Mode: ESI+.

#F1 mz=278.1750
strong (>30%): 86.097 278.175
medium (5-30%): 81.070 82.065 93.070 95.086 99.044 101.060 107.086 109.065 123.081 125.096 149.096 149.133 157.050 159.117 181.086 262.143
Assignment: Ion formula C16H24NO3+; adduct and structure open. Estimated probability 0.95. Eluted at 219 s.
Peak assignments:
- 278.175 precursor
- 181.086 C10H13O3+ (C6H11N lost)
- 159.117 C12H15+
- 149.133 C11H17+
- 149.096 C10H13O+
- 125.096 C8H13O+
- 123.081 C8H11O+
- 109.065 C7H9O+
- 107.086 C8H11+
- 101.060 C5H9O2+
- 99.044 C5H7O2+
- 95.086 C7H11+
- 93.070 C7H9+
- 86.097 C5H12N+
- 82.065 C5H8N+
- 81.070 C6H9+

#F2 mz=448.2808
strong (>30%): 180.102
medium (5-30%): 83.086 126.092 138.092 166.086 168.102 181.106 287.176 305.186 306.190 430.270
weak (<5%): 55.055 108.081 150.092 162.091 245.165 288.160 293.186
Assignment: Tentative composition C24H38N3O5+. Estimated probability 0.61. Eluted at 223 s.
Peak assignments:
- 430.270 C24H36N3O4+ (H2O lost)
- 305.186 C17H25N2O3+
- 287.176 C17H23N2O2+
- 245.165 C15H21N2O+
- 180.102 C10H14NO2+
- 168.102 C9H14NO2+
- 166.086 C9H12NO2+
- 138.092 C8H12NO+
- 126.092 C7H12NO+
- 83.086 C6H11+
- 55.055 C4H7+

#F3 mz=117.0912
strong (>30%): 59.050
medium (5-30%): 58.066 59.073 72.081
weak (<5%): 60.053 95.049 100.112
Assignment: Ion formula C6H13O2+; adduct and structure open. Estimated probability 1.00. Eluted at 234 s.
Peak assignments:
- 59.050 C3H7O+ (C3H6O lost)

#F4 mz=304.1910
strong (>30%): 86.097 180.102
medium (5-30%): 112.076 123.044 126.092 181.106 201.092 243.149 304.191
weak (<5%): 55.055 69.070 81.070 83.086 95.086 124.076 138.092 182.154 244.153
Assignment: Ion formula C18H26NO3+; adduct and structure open. Estimated probability 0.99. Eluted at 243 s.
Peak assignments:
- 304.191 precursor
- 201.092 C13H13O2+
- 182.154 C11H20NO+
- 180.102 C10H14NO2+
- 138.092 C8H12NO+
- 126.092 C7H12NO+
- 123.044 C7H7O2+
- 112.076 C6H10NO+
- 86.097 C5H12N+
- 83.086 C6H11+

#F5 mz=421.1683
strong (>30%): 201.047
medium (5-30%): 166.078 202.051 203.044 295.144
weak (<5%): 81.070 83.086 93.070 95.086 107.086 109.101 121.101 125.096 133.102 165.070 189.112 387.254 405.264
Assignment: C25H26ClN2O2+; most likely C25H25ClN2O2 as [M+H]+. No structure assigned. Class: Benzene and substituted derivatives. Estimated probability 0.94. Eluted at 247 s.
Chance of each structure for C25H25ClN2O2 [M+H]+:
- O=C(O)c1ccc(CN2CCN(C(c3ccccc3)c3ccc(Cl)cc3)CC2)cc1: 0.13
- Clc1ccc(C(c2ccccc2)N2CCN(Cc3ccc4c(c3)OCO4)CC2)cc1 (in silico): 0.05
- none of these: 0.82
Peak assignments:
- 295.144 C18H19N2O2+
- 201.047 C13H10Cl+
- 166.078 C13H10+•
- 95.086 C7H11+

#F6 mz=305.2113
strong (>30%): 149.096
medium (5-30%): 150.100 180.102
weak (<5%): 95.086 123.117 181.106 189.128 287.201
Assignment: C19H29O3+; most likely C19H28O3 as [M+H]+. No structure assigned. Estimated probability 0.96. Eluted at 251 s.
Chance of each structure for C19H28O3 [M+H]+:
- Cc1cc(C)c2c(c1C)OC(C)(CCCC(C)C(=O)O)CC2 (in silico): 0.15
- none of these: 0.85
Peak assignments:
- 149.096 C10H13O+

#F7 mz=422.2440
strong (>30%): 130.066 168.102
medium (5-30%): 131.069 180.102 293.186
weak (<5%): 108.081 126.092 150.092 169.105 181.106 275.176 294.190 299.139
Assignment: C25H32N3O3+; most likely C25H31N3O3 as [M+H]+. No structure assigned. Estimated probability 0.90. Eluted at 255 s.
Peak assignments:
- 293.186 C16H25N2O3+
- 180.102 C10H14NO2+
- 168.102 C9H14NO2+
- 130.066 C9H8N+
- 108.081 C7H10N+

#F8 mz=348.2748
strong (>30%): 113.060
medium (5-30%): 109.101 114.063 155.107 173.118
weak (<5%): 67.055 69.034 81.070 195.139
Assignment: C18H38NO5+; most likely C18H34O5 as [M+NH4]+. No structure assigned. Estimated probability 0.89. Eluted at 256 s.
Peak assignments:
- 173.118 C9H17O3+
- 155.107 C9H15O2+
- 113.060 C6H9O2+
- 109.101 C8H13+

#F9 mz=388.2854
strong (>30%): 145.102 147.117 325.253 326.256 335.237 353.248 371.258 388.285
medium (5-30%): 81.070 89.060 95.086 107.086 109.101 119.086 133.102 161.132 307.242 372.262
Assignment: Ion formula C24H38NO3+; adduct and structure open. Class: Steroids and steroid derivatives. Estimated probability 1.00. Eluted at 256 s.
Peak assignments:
- 388.285 precursor
- 371.258 C24H35O3+ (NH3 lost)
- 353.248 C24H33O2+ (H2O + NH3 lost)
- 335.237 C24H31O+ (2 H2O + NH3 lost)
- 325.253 C23H33O+ (CH5NO2 lost)
- 307.242 C23H31+ (CH7NO3 lost)
- 161.132 C12H17+
- 147.117 C11H15+
- 145.102 C11H13+
- 133.102 C10H13+
- 119.086 C9H11+
- 109.101 C8H13+
- 107.086 C8H11+
- 95.086 C7H11+
- 81.070 C6H9+

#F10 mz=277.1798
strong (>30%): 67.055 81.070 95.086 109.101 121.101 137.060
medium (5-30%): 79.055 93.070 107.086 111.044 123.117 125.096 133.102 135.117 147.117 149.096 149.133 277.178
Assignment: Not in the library, but it fragments like 4,4a-Dimethyl-6-prop-1-en-2-yl-1,3,4,5,6,7-hexahydronaphthalen-2-one (C=C(C)C1CC=C2CC(=O)CC(C)C2(C)C1) offset by +58.0055 = +C2H2O2. Likely C17H24O3, observed as [M+H]+. The link is tentative. Eluted at 263 s.
Peak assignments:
- 277.178 precursor
- 149.133 C11H17+
- 149.096 C10H13O+
- 137.060 C8H9O2+
- 135.117 C10H15+
- 133.102 C10H13+
- 125.096 C8H13O+
- 123.117 C9H15+
- 121.101 C9H13+
- 111.044 C6H7O2+
- 109.101 C8H13+
- 107.086 C8H11+
- 95.086 C7H11+
- 93.070 C7H9+
- 81.070 C6H9+
- 79.055 C6H7+
- 67.055 C5H7+

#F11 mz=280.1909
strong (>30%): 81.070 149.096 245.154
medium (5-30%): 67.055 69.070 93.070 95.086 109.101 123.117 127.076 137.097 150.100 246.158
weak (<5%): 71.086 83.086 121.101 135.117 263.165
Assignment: Ion formula C16H26NO3+; adduct and structure open. Estimated probability 1.00. Eluted at 264 s.
Peak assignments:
- 263.165 C16H23O3+ (NH3 lost)
- 245.154 C16H21O2+ (H2O + NH3 lost)
- 149.096 C10H13O+
- 137.097 C9H13O+
- 135.117 C10H15+
- 127.076 C7H11O2+
- 123.117 C9H15+
- 121.101 C9H13+
- 109.101 C8H13+
- 95.086 C7H11+
- 93.070 C7H9+
- 83.086 C6H11+
- 81.070 C6H9+
- 71.086 C5H11+
- 69.070 C5H9+
- 67.055 C5H7+

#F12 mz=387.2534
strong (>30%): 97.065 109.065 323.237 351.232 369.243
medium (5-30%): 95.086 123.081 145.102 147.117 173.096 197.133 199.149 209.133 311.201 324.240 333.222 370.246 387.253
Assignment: Ion formula C24H35O4+; adduct and structure open. Class: Steroids and steroid derivatives. Estimated probability 1.00. Eluted at 264 s.
Peak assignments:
- 387.253 precursor
- 369.243 C24H33O3+ (H2O lost)
- 351.232 C24H31O2+ (2 H2O lost)
- 333.222 C24H29O+ (3 H2O lost)
- 323.237 C23H31O+ (CH2O2 + H2O lost)
- 311.201 C21H27O2+ (C3H8O2 lost)
- 209.133 C16H17+
- 199.149 C15H19+
- 197.133 C15H17+
- 173.096 C12H13O+
- 147.117 C11H15+
- 145.102 C11H13+
- 123.081 C8H11O+
- 109.065 C7H9O+
- 97.065 C6H9O+
- 95.086 C7H11+

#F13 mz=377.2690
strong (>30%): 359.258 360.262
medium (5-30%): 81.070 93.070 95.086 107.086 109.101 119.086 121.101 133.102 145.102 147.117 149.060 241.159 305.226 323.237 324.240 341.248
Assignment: Ion formula C23H37O4+; adduct and structure open. Estimated probability 1.00. Eluted at 264 s.
Peak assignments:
- 359.258 C23H35O3+ (H2O lost)
- 341.248 C23H33O2+ (2 H2O lost)
- 323.237 C23H31O+ (3 H2O lost)
- 305.226 C23H29+ (H8O4 lost)
- 149.060 C9H9O2+
- 147.117 C11H15+
- 145.102 C11H13+
- 133.102 C10H13+
- 121.101 C9H13+
- 119.086 C9H11+
- 109.101 C8H13+
- 107.086 C8H11+
- 95.086 C7H11+
- 93.070 C7H9+
- 81.070 C6H9+

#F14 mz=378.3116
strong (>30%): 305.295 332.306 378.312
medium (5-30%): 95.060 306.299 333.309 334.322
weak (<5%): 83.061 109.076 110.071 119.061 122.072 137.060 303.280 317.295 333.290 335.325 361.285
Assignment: C22H40N3O2+; most likely C22H39N3O2 as [M+H]+. No structure assigned. Estimated probability 0.95. Eluted at 268 s.
Chance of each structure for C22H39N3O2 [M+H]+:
- CCCCCCCCCCCCCCCC1NC(C(=O)O)Cc2[nH]cnc21 (in silico): 0.19
- none of these: 0.81
Peak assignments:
- 378.312 precursor
- 334.322 C21H40N3+ (CO2 lost)
- 332.306 C21H38N3+ (CH2O2 lost)
- 317.295 C21H37N2+ (CH3NO2 lost)
- 305.295 C20H37N2+ (C2H3NO2 lost)
- 95.060 C5H7N2+
- 83.061 C4H7N2+

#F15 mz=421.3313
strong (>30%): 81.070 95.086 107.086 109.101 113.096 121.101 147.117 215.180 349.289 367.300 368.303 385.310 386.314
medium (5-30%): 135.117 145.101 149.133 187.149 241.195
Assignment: Ion formula C26H45O4+; adduct and structure open. Estimated probability 1.00. Eluted at 268 s.
Peak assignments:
- 385.310 C26H41O2+ (2 H2O lost)
- 367.300 C26H39O+ (3 H2O lost)
- 349.289 C26H37+ (H8O4 lost)
- 215.180 C16H23+
- 187.149 C14H19+
- 149.133 C11H17+
- 147.117 C11H15+
- 145.101 C11H13+
- 135.117 C10H15+
- 121.101 C9H13+
- 113.096 C7H13O+
- 109.101 C8H13+
- 107.086 C8H11+
- 95.086 C7H11+
- 81.070 C6H9+

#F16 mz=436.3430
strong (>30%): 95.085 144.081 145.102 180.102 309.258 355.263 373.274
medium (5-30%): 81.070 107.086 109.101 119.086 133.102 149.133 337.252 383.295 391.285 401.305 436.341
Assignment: Tentative composition C26H46NO4+. Estimated probability 0.90. Eluted at 279 s.
Peak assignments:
- 436.341 precursor
- 401.305 C26H41O3+ (H2O + NH3 lost)
- 391.285 C24H39O4+ (C2H7N lost)
- 383.295 C26H39O2+ (2 H2O + NH3 lost)
- 373.274 C24H37O3+ (C2H9NO lost)
- 355.263 C24H35O2+ (C2H11NO2 lost)
- 337.252 C24H33O+ (C2H13NO3 lost)
- 309.258 C23H33+
- 180.102 C10H14NO2+
- 149.133 C11H17+
- 145.102 C11H13+
- 133.102 C10H13+
- 119.086 C9H11+
- 109.101 C8H13+
- 107.086 C8H11+
- 95.085 C7H11+
- 81.070 C6H9+

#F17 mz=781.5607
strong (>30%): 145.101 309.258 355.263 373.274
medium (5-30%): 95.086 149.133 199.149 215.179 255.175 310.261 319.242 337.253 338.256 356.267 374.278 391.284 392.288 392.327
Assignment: Ion formula C48H77O8+; adduct and structure open. Class: Steroids and steroid derivatives. Estimated probability 1.00. Eluted at 281 s.
Peak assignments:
- 391.284 C24H39O4+
- 373.274 C24H37O3+
- 355.263 C24H35O2+
- 337.253 C24H33O+
- 319.242 C24H31+
- 309.258 C23H33+
- 255.175 C18H23O+
- 215.179 C16H23+
- 199.149 C15H19+
- 149.133 C11H17+
- 145.101 C11H13+
- 95.086 C7H11+

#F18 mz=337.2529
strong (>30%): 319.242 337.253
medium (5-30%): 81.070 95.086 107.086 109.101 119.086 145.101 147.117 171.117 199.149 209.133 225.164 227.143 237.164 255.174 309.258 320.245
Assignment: Ion formula C24H33O+; adduct and structure open. Estimated probability 0.90. May be an in-source fragment of F17. Eluted at 281 s.
Peak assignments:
- 337.253 precursor
- 319.242 C24H31+ (H2O lost)
- 309.258 C23H33+ (CO lost)
- 255.174 C18H23O+ (C6H10 lost)
- 237.164 C18H21+
- 227.143 C16H19O+
- 225.164 C17H21+
- 209.133 C16H17+
- 199.149 C15H19+
- 171.117 C13H15+
- 147.117 C11H15+
- 145.101 C11H13+
- 119.086 C9H11+
- 109.101 C8H13+
- 107.086 C8H11+
- 95.086 C7H11+
- 81.070 C6H9+

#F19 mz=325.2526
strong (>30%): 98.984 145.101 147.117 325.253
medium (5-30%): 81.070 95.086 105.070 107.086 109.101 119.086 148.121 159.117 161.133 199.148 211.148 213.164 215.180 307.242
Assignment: Ion formula C23H33O+; adduct and structure open. Estimated probability 0.99. Eluted at 287 s.
Peak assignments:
- 325.253 precursor
- 307.242 C23H31+ (H2O lost)
- 215.180 C16H23+
- 213.164 C16H21+
- 211.148 C16H19+
- 199.148 C15H19+
- 161.133 C12H17+
- 159.117 C12H15+
- 147.117 C11H15+
- 145.101 C11H13+
- 119.086 C9H11+
- 109.101 C8H13+
- 107.086 C8H11+
- 105.070 C8H9+
- 95.086 C7H11+
- 81.070 C6H9+

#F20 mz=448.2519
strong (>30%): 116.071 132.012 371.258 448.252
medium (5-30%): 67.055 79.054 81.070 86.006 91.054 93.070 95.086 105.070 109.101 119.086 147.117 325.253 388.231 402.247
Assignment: C25H38NO4S+ fits the precursor and fragments; [M+H]+ of C25H37NO4S. Structure not assigned. Eluted at 291 s.
Peak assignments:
- 448.252 precursor
- 402.247 C24H36NO2S+ (CH2O2 lost)
- 388.231 C23H34NO2S+ (C2H4O2 lost)
- 371.258 C24H35O3+ (CH3NOS lost)
- 325.253 C23H33O+
- 147.117 C11H15+
- 132.012 C4H6NO2S+
- 119.086 C9H11+
- 116.071 C5H10NO2+
- 109.101 C8H13+
- 105.070 C8H9+
- 95.086 C7H11+
- 93.070 C7H9+
- 91.054 C7H7+
- 86.006 C3H4NS+
- 81.070 C6H9+
- 79.054 C6H7+
- 67.055 C5H7+

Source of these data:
Species: Homo sapiens
Acquired on: Q Exactive
Study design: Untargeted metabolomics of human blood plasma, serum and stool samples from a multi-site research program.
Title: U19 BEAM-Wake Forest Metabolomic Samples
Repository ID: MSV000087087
